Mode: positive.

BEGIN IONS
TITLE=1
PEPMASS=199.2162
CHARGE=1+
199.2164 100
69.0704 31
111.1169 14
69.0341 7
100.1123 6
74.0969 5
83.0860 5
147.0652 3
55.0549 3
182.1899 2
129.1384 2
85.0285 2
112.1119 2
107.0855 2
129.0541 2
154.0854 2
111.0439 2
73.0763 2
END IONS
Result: Ion C12H27N2+, likely [M+H]+ of C12H26N2; structure open. It comes off at 3.6 min.

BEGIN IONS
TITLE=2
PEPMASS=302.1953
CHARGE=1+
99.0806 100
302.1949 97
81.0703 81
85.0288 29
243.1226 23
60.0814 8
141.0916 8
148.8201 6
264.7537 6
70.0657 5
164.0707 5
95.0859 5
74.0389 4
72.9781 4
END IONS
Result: The ion is C15H28NO5+. It comes off at 3.6 min.

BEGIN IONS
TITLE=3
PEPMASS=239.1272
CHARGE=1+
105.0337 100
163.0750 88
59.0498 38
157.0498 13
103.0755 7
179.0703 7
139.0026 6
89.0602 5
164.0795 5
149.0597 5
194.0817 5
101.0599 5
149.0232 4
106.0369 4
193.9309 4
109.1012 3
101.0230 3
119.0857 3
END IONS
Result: Ion C13H19O4+, likely [M+H]+ of C13H18O4; structure open. It comes off at 3.7 min.
Possible structures for C13H18O4 [M+H]+ (probability): 2-[2-(2-methoxyethoxy)ethoxy]-1-phenylethanone, COCCOCCOCC(=O)c1ccccc1 (0.14); 1-(2-hydroxypropoxy)propan-2-yl benzoate, CC(O)COCC(C)OC(=O)c1ccccc1 (0.09); something else (0.77)

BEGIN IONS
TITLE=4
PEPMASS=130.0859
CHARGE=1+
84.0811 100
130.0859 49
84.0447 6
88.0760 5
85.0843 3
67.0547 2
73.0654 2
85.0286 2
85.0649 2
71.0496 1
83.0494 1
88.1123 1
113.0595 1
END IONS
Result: Ion C6H12NO2+, likely [M+H]+ of C6H11NO2; structure open. It comes off at 3.7 min.

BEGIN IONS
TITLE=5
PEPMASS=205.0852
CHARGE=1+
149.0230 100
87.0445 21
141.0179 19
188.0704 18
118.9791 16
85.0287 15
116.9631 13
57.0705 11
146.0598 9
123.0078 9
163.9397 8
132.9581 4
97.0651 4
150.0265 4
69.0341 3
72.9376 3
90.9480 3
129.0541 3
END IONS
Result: The ion is C12H13O3+. It comes off at 3.8 min.
Possible structures for C12H14O4 [M+H-H2O]+ (probability): Diethyl phthalate, CCOC(=O)c1ccccc1C(=O)OCC (0.10); Monobutyl phthalate, CCCCOC(=O)c1ccccc1C(=O)O (0.10); something else (0.80)

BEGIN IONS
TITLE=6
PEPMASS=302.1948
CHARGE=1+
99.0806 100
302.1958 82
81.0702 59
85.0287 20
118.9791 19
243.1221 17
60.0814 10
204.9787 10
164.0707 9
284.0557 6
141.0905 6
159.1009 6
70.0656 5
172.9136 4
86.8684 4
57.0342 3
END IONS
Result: The ion is C15H28NO5+. It comes off at 3.8 min.

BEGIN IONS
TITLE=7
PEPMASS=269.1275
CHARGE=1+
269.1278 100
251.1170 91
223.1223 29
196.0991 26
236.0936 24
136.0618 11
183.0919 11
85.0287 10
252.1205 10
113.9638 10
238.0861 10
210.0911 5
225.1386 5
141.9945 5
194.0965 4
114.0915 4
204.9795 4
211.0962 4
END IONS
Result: Ion C16H17N2O2+, likely [M+H]+ of C16H16N2O2; structure open. It comes off at 3.8 min.
Possible structures for C16H16N2O2 [M+H]+ (probability): Rugulovasine B, CNC1Cc2c[nH]c3cccc(c23)C12C=C(C)C(=O)O2 (0.48); CC1=CC2(O)c3cccc4[nH]cc(c34)CC2N(C)C1=O (0.17); something else (0.35)

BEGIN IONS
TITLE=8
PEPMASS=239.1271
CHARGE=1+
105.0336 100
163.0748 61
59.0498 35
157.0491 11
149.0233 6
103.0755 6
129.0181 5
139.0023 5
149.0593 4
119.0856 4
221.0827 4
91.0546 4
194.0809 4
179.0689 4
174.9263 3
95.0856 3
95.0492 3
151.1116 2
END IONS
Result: Ion C13H19O4+, likely [M+H]+ of C13H18O4; structure open. It comes off at 3.9 min.
Possible structures for C13H18O4 [M+H]+ (probability): 2-[2-(2-methoxyethoxy)ethoxy]-1-phenylethanone, COCCOCCOCC(=O)c1ccccc1 (0.14); 1-(2-hydroxypropoxy)propan-2-yl benzoate, CC(O)COCC(C)OC(=O)c1ccccc1 (0.09); something else (0.77)

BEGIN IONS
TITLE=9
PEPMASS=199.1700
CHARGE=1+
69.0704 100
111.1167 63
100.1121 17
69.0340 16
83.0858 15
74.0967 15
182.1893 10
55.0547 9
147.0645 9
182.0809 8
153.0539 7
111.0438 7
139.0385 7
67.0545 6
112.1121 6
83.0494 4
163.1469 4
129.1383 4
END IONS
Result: The ion is C12H23O2+. It comes off at 3.9 min.

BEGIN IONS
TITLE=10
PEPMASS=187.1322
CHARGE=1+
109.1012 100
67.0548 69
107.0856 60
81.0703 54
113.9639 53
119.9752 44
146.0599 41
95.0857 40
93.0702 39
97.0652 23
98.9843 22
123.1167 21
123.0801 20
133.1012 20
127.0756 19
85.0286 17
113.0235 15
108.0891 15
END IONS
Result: Ion C10H19O3+, likely [M+H]+ of C10H18O3; structure open. It comes off at 3.9 min.

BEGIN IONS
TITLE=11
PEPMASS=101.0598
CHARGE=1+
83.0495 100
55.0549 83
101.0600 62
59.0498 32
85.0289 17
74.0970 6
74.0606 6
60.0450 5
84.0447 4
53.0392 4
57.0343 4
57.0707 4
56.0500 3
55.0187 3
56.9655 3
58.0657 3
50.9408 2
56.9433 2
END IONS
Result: The ion is C5H9O2+. Possibly formed in the source. It comes off at 3.9 min.

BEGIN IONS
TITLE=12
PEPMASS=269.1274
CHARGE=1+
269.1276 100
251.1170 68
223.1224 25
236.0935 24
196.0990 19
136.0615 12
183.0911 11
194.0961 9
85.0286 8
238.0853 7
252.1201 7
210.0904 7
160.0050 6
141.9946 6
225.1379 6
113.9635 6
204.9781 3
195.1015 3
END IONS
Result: Ion C16H17N2O2+, likely [M+H]+ of C16H16N2O2; structure open. It comes off at 4.0 min.
Possible structures for C16H16N2O2 [M+H]+ (probability): Rugulovasine B, CNC1Cc2c[nH]c3cccc(c23)C12C=C(C)C(=O)O2 (0.14); CC1=CC2(O)c3cccc4[nH]cc(c34)CC2N(C)C1=O (0.14); CN1CC(C(=O)O)=CC2c3cccc4[nH]cc(c34)CC21 (0.03); something else (0.69)

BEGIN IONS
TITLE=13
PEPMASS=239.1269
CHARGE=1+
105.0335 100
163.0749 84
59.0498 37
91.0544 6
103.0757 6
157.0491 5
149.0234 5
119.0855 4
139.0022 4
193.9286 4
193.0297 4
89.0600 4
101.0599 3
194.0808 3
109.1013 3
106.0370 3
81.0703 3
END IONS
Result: Ion C13H19O4+, likely [M+H]+ of C13H18O4; structure open. It comes off at 4.0 min.
Possible structures for C13H18O4 [M+H]+ (probability): 2-[2-(2-methoxyethoxy)ethoxy]-1-phenylethanone, COCCOCCOCC(=O)c1ccccc1 (0.14); 1-(2-hydroxypropoxy)propan-2-yl benzoate, CC(O)COCC(C)OC(=O)c1ccccc1 (0.09); something else (0.77)

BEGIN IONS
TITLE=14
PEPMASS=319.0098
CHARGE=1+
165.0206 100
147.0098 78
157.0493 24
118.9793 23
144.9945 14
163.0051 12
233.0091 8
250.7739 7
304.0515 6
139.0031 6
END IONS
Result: No annotation. It comes off at 4.0 min.

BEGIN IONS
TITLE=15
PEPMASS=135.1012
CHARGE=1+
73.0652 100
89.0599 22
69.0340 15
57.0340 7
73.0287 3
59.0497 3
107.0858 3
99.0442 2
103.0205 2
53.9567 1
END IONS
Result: The ion is C6H15O3+. Likely class: Organooxygen compounds. It comes off at 4.1 min.

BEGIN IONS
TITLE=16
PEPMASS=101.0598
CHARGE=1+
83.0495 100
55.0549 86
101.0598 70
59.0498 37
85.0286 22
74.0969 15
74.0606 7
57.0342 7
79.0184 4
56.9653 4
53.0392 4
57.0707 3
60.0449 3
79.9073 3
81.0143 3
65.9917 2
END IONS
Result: Ion C5H9O2+, likely [M+H]+ of C5H8O2; structure open. It comes off at 4.1 min.
Possible structures for C5H8O2 [M+H]+ (probability): Acetylacetone, CC(=O)CC(C)=O (0.19); 4-Oxopentanal, CC(=O)CCC=O (0.10); Glutaraldehyde, O=CCCCC=O (0.09); something else (0.62)

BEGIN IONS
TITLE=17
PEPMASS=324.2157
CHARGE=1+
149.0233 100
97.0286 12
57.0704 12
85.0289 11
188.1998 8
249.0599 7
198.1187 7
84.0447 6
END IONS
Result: Ion C18H30NO4+, likely [M+NH4]+ of C18H26O4; structure open. Likely class: Benzene and substituted derivatives. It comes off at 4.1 min.

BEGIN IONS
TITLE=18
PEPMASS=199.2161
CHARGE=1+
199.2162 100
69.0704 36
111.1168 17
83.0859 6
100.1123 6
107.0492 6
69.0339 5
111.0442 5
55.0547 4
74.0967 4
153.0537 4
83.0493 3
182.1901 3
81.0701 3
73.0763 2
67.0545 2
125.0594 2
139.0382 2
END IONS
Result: Ion C12H27N2+, likely [M+H]+ of C12H26N2; structure open. It comes off at 4.1 min.

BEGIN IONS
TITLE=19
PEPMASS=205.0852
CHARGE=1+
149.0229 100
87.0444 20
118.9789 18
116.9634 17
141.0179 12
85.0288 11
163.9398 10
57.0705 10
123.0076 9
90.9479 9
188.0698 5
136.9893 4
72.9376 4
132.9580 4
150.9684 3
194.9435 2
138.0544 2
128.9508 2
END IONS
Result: The ion is C12H13O3+. It comes off at 4.1 min.
Possible structures for C12H14O4 [M+H-H2O]+ (probability): Diethyl phthalate, CCOC(=O)c1ccccc1C(=O)OCC (0.21); Monobutyl phthalate, CCCCOC(=O)c1ccccc1C(=O)O (0.11); something else (0.68)

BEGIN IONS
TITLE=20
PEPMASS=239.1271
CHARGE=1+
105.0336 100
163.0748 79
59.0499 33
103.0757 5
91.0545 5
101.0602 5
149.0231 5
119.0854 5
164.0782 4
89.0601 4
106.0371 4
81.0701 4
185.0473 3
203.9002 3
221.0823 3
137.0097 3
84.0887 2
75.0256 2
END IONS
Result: Ion C13H19O4+, likely [M+H]+ of C13H18O4; structure open. It comes off at 4.2 min.
Possible structures for C13H18O4 [M+H]+ (probability): 2-[2-(2-methoxyethoxy)ethoxy]-1-phenylethanone, COCCOCCOCC(=O)c1ccccc1 (0.14); 1-(2-hydroxypropoxy)propan-2-yl benzoate, CC(O)COCC(C)OC(=O)c1ccccc1 (0.09); something else (0.77)

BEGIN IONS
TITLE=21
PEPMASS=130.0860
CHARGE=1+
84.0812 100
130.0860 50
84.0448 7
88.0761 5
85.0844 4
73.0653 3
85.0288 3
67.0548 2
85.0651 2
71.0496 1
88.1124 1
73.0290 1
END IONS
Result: Ion C6H12NO2+, likely [M+H]+ of C6H11NO2; structure open. It comes off at 4.2 min.

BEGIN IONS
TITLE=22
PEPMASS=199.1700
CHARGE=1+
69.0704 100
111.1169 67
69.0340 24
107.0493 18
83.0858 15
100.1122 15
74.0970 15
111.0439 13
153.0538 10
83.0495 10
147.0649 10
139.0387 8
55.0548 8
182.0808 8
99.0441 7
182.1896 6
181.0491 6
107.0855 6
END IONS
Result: The ion is C12H23O2+. It comes off at 4.2 min.

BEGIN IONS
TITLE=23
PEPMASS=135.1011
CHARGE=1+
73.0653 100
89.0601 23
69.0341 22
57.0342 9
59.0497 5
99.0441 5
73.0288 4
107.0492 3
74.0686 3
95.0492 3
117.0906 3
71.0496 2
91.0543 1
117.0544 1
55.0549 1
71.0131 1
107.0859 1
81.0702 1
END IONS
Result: The ion is C6H15O3+. Likely class: Organooxygen compounds. It comes off at 4.3 min.

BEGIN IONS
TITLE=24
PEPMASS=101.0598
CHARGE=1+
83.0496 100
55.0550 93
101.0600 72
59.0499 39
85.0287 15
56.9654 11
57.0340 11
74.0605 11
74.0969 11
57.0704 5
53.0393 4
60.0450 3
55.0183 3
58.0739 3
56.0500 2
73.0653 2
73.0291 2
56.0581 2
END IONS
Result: Ion C5H9O2+, likely [M+H]+ of C5H8O2; structure open. It comes off at 4.3 min.
Possible structures for C5H8O2 [M+H]+ (probability): Acetylacetone, CC(=O)CC(C)=O (0.35); 4-Oxopentanal, CC(=O)CCC=O (0.10); Glutaraldehyde, O=CCCCC=O (0.09); something else (0.46)

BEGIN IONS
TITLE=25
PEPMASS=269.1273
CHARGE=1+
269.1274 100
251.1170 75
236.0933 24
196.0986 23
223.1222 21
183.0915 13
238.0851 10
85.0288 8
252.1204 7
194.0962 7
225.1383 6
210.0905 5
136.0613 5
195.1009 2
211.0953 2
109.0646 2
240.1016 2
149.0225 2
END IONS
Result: Ion C16H17N2O2+, likely [M+H]+ of C16H16N2O2; structure open. It comes off at 4.4 min.
Possible structures for C16H16N2O2 [M+H]+ (probability): Rugulovasine B, CNC1Cc2c[nH]c3cccc(c23)C12C=C(C)C(=O)O2 (0.48); CC1=CC2(O)c3cccc4[nH]cc(c34)CC2N(C)C1=O (0.17); something else (0.35)

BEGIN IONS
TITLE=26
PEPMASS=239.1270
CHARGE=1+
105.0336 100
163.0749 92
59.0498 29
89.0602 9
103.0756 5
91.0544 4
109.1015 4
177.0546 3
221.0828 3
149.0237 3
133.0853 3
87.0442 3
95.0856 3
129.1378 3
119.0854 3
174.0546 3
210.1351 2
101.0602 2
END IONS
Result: Ion C13H19O4+, likely [M+H]+ of C13H18O4; structure open. It comes off at 4.4 min.
Possible structures for C13H18O4 [M+H]+ (probability): 2-[2-(2-methoxyethoxy)ethoxy]-1-phenylethanone, COCCOCCOCC(=O)c1ccccc1 (0.14); 1-(2-hydroxypropoxy)propan-2-yl benzoate, CC(O)COCC(C)OC(=O)c1ccccc1 (0.09); something else (0.77)

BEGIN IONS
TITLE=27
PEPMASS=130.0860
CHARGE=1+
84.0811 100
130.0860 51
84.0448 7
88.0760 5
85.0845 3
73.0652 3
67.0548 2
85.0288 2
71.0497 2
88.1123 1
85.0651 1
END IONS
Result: Ion C6H12NO2+, likely [M+H]+ of C6H11NO2; structure open. It comes off at 4.4 min.

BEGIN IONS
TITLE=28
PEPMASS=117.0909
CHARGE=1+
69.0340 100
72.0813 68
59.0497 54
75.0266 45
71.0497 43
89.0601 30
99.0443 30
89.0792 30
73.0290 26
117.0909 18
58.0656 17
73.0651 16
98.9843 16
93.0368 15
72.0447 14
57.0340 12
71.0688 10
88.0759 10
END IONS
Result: The ion is C6H13O2+. It comes off at 4.4 min.

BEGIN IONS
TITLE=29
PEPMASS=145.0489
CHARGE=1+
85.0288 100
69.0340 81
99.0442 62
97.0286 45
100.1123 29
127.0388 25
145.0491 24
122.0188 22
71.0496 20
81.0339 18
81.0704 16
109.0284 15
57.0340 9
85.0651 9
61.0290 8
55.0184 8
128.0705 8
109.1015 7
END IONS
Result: The ion is C6H9O4+. It comes off at 4.5 min.

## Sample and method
Organisms in the study include: Bacteria, Fungi
Instrument: Q Exactive Plus
Preparation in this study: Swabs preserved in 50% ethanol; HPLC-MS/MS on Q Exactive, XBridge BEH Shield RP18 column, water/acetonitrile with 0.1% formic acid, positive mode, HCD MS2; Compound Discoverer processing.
Material: building material coupon swab
Setting: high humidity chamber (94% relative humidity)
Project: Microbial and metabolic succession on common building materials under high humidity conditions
Tags: metabolomics, built environment
Repository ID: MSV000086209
